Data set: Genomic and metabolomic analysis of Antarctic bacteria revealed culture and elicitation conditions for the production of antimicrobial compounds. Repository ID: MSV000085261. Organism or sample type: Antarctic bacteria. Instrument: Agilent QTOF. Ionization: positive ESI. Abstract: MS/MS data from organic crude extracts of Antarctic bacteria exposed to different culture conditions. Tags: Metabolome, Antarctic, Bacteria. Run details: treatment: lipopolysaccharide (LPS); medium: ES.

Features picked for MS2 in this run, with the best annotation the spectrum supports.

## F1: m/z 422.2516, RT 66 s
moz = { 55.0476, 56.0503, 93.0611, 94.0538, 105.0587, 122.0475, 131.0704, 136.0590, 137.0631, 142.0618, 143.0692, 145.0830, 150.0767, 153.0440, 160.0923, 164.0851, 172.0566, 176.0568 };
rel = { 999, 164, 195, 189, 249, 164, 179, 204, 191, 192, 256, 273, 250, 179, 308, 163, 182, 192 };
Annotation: No confident match or formula.

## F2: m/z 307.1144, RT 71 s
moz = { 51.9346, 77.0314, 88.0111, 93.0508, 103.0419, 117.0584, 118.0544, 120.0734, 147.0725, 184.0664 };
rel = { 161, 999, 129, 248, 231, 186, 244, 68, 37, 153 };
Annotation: Unassigned.

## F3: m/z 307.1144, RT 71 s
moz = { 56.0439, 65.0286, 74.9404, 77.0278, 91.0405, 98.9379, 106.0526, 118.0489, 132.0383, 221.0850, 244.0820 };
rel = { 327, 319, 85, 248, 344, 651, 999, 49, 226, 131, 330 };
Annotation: No confident match or formula.

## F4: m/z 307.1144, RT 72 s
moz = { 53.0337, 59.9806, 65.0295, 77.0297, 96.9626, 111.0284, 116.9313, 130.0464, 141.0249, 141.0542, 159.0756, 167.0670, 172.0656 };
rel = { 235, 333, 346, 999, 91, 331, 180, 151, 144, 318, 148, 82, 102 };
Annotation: No annotation.

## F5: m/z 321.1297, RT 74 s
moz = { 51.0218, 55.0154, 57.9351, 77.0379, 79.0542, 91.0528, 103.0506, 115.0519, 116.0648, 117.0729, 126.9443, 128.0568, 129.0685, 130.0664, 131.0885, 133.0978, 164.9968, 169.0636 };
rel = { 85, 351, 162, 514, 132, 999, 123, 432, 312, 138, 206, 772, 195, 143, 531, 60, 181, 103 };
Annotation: No confident match or formula.

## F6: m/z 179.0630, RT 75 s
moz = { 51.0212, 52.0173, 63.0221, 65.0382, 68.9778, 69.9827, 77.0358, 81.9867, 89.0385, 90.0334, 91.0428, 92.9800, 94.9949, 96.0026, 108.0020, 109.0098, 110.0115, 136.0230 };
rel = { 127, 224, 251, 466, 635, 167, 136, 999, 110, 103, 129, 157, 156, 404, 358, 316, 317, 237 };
ion = ["C4H3+", "C3H2N+", "C5H3+", "C5H5+", "C3HS+", "", "", "", "C7H5+", "C6H4N+", "", "", "C5H3S+", "", "", "C6H5S+", "", ""]
Annotation: Ion C9H11N2S+, likely [M+H]+ of C9H10N2S; structure open. Likely class: Benzothiazoles. Estimated probability 0.90.
Chance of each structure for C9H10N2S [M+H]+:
  0.36 N,N-dimethyl-1,3-benzothiazol-2-amine, CN(C)c1nc2ccccc2s1
  0.64 none of these

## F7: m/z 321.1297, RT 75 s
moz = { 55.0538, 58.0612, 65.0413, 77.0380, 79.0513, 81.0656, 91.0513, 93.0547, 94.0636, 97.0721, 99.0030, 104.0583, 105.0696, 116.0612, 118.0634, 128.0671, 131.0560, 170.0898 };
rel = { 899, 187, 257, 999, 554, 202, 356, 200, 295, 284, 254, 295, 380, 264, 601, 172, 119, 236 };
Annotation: No annotation.

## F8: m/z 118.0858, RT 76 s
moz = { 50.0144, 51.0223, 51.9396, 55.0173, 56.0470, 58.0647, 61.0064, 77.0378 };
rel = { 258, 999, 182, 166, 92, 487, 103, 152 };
ion = ["", "C4H3+", "", "C3H3O+", "", "C3H8N+", "", ""]
Annotation: The ion is C5H12NO2+. Estimated probability 0.96.

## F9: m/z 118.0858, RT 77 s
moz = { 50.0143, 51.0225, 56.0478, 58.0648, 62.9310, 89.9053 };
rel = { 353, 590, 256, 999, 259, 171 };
ion = ["", "C4H3+", "C3H6N+", "C3H8N+", "", ""]
Annotation: The ion is C5H12NO2+. Estimated probability 0.96.

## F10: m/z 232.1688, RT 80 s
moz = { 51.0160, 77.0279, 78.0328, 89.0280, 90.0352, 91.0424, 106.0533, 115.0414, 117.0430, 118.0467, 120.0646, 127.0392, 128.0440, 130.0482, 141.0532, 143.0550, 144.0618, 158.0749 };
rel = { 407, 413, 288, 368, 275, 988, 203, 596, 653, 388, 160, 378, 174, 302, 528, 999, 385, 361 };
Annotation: Unknown.

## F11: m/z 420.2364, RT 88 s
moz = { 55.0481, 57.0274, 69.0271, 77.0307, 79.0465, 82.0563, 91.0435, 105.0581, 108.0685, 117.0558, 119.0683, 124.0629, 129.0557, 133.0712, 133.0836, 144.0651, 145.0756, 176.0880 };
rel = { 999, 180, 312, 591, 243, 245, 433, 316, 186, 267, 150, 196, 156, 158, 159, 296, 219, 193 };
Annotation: Unknown.

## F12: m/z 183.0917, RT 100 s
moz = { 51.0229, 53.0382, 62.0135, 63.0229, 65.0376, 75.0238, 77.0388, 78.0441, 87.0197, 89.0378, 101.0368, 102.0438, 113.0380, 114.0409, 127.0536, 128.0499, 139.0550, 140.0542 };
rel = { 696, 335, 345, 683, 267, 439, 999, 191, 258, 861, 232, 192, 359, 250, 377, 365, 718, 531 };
ion = ["C4H3+", "C4H5+", "", "C5H3+", "C5H5+", "", "C6H5+", "", "", "C7H5+", "C8H5+", "", "C9H5+", "", "C10H7+", "C9H6N+", "C11H7+", ""]
Annotation: Ion C12H11N2+, likely [M+H]+ of C12H10N2; structure open. Estimated probability 0.98.
Chance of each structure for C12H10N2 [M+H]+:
  0.07 5,10-dihydrophenazine, c1ccc2c(c1)Nc1ccccc1N2
  0.05 9H-carbazol-3-amine, Nc1ccc2[nH]c3ccccc3c2c1
  0.88 none of these

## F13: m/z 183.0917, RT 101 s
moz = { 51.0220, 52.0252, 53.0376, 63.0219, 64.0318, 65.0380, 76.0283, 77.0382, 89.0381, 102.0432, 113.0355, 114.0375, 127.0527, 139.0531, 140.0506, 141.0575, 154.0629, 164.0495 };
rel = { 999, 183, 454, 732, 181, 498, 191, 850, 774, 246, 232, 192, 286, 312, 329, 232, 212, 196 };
ion = ["C4H3+", "", "C4H5+", "C5H3+", "", "C5H5+", "", "C6H5+", "C7H5+", "", "", "", "C10H7+", "C11H7+", "C10H6N+", "", "", ""]
Annotation: Ion C12H11N2+, likely [M+H]+ of C12H10N2; structure open. Estimated probability 0.96.
Chance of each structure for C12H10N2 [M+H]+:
  0.07 5,10-dihydrophenazine, c1ccc2c(c1)Nc1ccccc1N2
  0.05 9H-carbazol-3-amine, Nc1ccc2[nH]c3ccccc3c2c1
  0.88 none of these

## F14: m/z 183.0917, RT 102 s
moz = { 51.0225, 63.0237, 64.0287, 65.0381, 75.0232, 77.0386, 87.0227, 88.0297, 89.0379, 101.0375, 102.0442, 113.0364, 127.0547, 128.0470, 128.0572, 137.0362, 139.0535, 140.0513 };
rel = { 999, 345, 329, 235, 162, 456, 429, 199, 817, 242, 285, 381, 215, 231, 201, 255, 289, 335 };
ion = ["C4H3+", "C5H3+", "", "C5H5+", "", "C6H5+", "", "", "C7H5+", "C8H5+", "", "", "C10H7+", "", "", "", "C11H7+", ""]
Annotation: Ion C12H11N2+, likely [M+H]+ of C12H10N2; structure open. Estimated probability 0.96.
Chance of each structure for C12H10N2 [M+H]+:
  0.07 5,10-dihydrophenazine, c1ccc2c(c1)Nc1ccccc1N2
  0.05 9H-carbazol-3-amine, Nc1ccc2[nH]c3ccccc3c2c1
  0.88 none of these

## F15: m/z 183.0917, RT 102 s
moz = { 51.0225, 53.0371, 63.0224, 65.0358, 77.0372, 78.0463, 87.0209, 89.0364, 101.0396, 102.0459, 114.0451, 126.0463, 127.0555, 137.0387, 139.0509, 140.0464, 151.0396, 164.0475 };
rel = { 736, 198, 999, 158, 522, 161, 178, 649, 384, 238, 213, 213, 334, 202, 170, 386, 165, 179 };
ion = ["C4H3+", "C4H5+", "C5H3+", "", "C6H5+", "", "", "", "C8H5+", "", "", "", "", "", "", "", "", ""]
Annotation: Ion C12H11N2+, likely [M+H]+ of C12H10N2; structure open. Estimated probability 0.95.
Chance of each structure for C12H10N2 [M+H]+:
  0.07 5,10-dihydrophenazine, c1ccc2c(c1)Nc1ccccc1N2
  0.05 9H-carbazol-3-amine, Nc1ccc2[nH]c3ccccc3c2c1
  0.88 none of these

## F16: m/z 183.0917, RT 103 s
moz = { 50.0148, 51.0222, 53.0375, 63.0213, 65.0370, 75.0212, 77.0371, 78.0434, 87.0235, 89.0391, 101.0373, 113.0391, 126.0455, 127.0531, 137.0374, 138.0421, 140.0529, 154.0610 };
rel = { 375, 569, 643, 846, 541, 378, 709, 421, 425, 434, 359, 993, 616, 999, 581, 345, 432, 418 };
ion = ["", "C4H3+", "C4H5+", "C5H3+", "C5H5+", "", "C6H5+", "", "", "C7H5+", "C8H5+", "C9H5+", "", "C10H7+", "", "", "", ""]
Annotation: Ion C12H11N2+, likely [M+H]+ of C12H10N2; structure open. Estimated probability 0.95.
Chance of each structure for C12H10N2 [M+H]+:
  0.07 5,10-dihydrophenazine, c1ccc2c(c1)Nc1ccccc1N2
  0.05 9H-carbazol-3-amine, Nc1ccc2[nH]c3ccccc3c2c1
  0.88 none of these

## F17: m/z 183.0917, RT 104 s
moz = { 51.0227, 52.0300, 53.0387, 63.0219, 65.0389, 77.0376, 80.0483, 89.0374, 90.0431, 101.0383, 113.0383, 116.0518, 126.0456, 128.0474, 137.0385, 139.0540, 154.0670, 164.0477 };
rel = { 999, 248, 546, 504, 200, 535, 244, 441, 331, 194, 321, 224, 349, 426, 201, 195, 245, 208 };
ion = ["C4H3+", "", "C4H5+", "C5H3+", "C5H5+", "C6H5+", "C5H6N+", "C7H5+", "", "C8H5+", "C9H5+", "", "", "C9H6N+", "", "C11H7+", "", ""]
Annotation: Ion C12H11N2+, likely [M+H]+ of C12H10N2; structure open. Estimated probability 0.96.
Chance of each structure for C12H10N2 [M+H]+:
  0.07 5,10-dihydrophenazine, c1ccc2c(c1)Nc1ccccc1N2
  0.05 9H-carbazol-3-amine, Nc1ccc2[nH]c3ccccc3c2c1
  0.88 none of these

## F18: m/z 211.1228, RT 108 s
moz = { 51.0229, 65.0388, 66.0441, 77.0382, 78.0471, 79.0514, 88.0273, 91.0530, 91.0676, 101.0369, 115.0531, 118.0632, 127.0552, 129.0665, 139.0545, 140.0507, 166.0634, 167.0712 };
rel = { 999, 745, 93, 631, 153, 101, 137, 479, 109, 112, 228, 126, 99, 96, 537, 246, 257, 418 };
ion = ["C4H3+", "C5H5+", "", "C6H5+", "", "", "", "C7H7+", "", "C8H5+", "C9H7+", "C8H8N+", "C10H7+", "", "C11H7+", "C10H6N+", "C12H8N+", ""]
Annotation: Ion C14H15N2+, likely [M+H]+ of C14H14N2; structure open. Estimated probability 0.87.
Chance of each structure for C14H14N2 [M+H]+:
  0.07 N,N-diphenylaziridin-1-amine, c1ccc(N(c2ccccc2)N2CC2)cc1
  0.05 2-ethenyl-1,1-diphenylhydrazine, C=CNN(c1ccccc1)c1ccccc1
  0.88 none of these

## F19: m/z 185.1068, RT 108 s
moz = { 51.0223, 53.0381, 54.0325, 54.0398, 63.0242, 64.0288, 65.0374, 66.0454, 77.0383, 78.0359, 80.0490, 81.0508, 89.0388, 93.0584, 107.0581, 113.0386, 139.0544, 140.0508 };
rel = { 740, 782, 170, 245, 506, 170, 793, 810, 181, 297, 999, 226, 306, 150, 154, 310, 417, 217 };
ion = ["C4H3+", "C4H5+", "C3H4N+", "", "C5H3+", "", "C5H5+", "", "C6H5+", "", "C5H6N+", "", "C7H5+", "", "", "C9H5+", "C11H7+", ""]
Annotation: Ion C12H13N2+, likely [M+H]+ of C12H12N2; structure open. Estimated probability 0.98.

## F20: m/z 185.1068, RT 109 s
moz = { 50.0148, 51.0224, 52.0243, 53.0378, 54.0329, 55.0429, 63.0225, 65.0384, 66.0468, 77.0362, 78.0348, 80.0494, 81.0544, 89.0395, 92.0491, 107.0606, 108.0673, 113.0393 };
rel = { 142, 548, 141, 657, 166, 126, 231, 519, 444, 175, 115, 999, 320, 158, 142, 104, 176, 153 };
ion = ["", "C4H3+", "", "C4H5+", "C3H4N+", "", "C5H3+", "C5H5+", "", "", "C5H4N+", "C5H6N+", "", "C7H5+", "C6H6N+", "C6H7N2+", "", "C9H5+"]
Annotation: Ion C12H13N2+, likely [M+H]+ of C12H12N2; structure open. Estimated probability 0.98.

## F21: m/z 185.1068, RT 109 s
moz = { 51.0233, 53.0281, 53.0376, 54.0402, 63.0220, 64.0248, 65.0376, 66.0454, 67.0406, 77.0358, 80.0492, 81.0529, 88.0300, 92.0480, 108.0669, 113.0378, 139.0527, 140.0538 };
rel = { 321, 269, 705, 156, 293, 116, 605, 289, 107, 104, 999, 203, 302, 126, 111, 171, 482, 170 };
ion = ["C4H3+", "", "C4H5+", "", "C5H3+", "", "C5H5+", "", "", "", "C5H6N+", "", "", "C6H6N+", "", "C9H5+", "C11H7+", ""]
Annotation: Ion C12H13N2+, likely [M+H]+ of C12H12N2; structure open. Estimated probability 0.97.

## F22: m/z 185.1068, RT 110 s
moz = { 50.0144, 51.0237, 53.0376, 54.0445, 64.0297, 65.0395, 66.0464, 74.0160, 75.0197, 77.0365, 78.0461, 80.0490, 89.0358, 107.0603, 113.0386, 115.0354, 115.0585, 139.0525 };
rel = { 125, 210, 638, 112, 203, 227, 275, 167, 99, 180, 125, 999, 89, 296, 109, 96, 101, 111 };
ion = ["", "C4H3+", "C4H5+", "", "", "C5H5+", "", "", "", "", "", "C5H6N+", "", "C6H7N2+", "C9H5+", "", "", "C11H7+"]
Annotation: Ion C12H13N2+, likely [M+H]+ of C12H12N2; structure open. Estimated probability 0.96.

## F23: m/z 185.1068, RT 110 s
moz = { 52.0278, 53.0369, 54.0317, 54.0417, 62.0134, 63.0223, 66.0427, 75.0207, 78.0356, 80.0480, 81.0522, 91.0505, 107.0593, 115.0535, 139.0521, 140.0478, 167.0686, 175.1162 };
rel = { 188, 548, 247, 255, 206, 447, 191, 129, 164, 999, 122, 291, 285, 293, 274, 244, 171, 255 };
ion = ["", "C4H5+", "", "", "", "C5H3+", "", "", "", "C5H6N+", "", "", "C6H7N2+", "C9H7+", "C11H7+", "C10H6N+", "", ""]
Annotation: Ion C12H13N2+, likely [M+H]+ of C12H12N2; structure open. Estimated probability 0.95.

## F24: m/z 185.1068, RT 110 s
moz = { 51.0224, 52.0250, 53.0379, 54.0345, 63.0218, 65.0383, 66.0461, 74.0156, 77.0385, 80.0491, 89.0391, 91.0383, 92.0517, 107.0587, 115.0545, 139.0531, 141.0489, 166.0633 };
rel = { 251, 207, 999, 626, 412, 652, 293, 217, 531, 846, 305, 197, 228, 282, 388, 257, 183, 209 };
ion = ["C4H3+", "", "C4H5+", "C3H4N+", "C5H3+", "C5H5+", "", "", "C6H5+", "C5H6N+", "C7H5+", "", "", "C6H7N2+", "C9H7+", "C11H7+", "", ""]
Annotation: Ion C12H13N2+, likely [M+H]+ of C12H12N2; structure open. Estimated probability 0.96.

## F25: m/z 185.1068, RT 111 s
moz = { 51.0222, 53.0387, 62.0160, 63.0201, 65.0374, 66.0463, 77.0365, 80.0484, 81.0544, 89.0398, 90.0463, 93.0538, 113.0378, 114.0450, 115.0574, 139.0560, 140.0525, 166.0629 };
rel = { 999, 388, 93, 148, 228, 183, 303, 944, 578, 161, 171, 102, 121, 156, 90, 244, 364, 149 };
ion = ["C4H3+", "C4H5+", "", "", "C5H5+", "", "", "C5H6N+", "", "C7H5+", "", "", "C9H5+", "", "", "", "", ""]
Annotation: Ion C12H13N2+, likely [M+H]+ of C12H12N2; structure open. Estimated probability 0.98.

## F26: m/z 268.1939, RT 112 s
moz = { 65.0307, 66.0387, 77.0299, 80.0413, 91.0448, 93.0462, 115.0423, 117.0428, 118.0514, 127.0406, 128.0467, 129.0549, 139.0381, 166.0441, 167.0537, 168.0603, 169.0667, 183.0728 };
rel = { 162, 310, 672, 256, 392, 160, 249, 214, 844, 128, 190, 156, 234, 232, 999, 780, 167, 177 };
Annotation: Unknown.

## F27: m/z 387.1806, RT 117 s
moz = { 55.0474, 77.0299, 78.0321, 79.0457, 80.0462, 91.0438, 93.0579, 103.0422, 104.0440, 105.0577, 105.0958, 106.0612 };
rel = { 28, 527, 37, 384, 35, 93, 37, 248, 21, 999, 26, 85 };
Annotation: Unassigned.

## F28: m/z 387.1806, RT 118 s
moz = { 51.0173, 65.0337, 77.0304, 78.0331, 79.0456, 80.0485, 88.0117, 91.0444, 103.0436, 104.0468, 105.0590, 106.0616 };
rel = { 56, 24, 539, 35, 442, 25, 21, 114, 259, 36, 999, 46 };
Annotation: No annotation.

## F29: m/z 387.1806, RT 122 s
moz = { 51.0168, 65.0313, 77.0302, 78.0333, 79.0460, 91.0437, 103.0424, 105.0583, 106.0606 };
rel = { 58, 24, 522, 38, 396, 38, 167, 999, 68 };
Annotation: No confident match or formula.
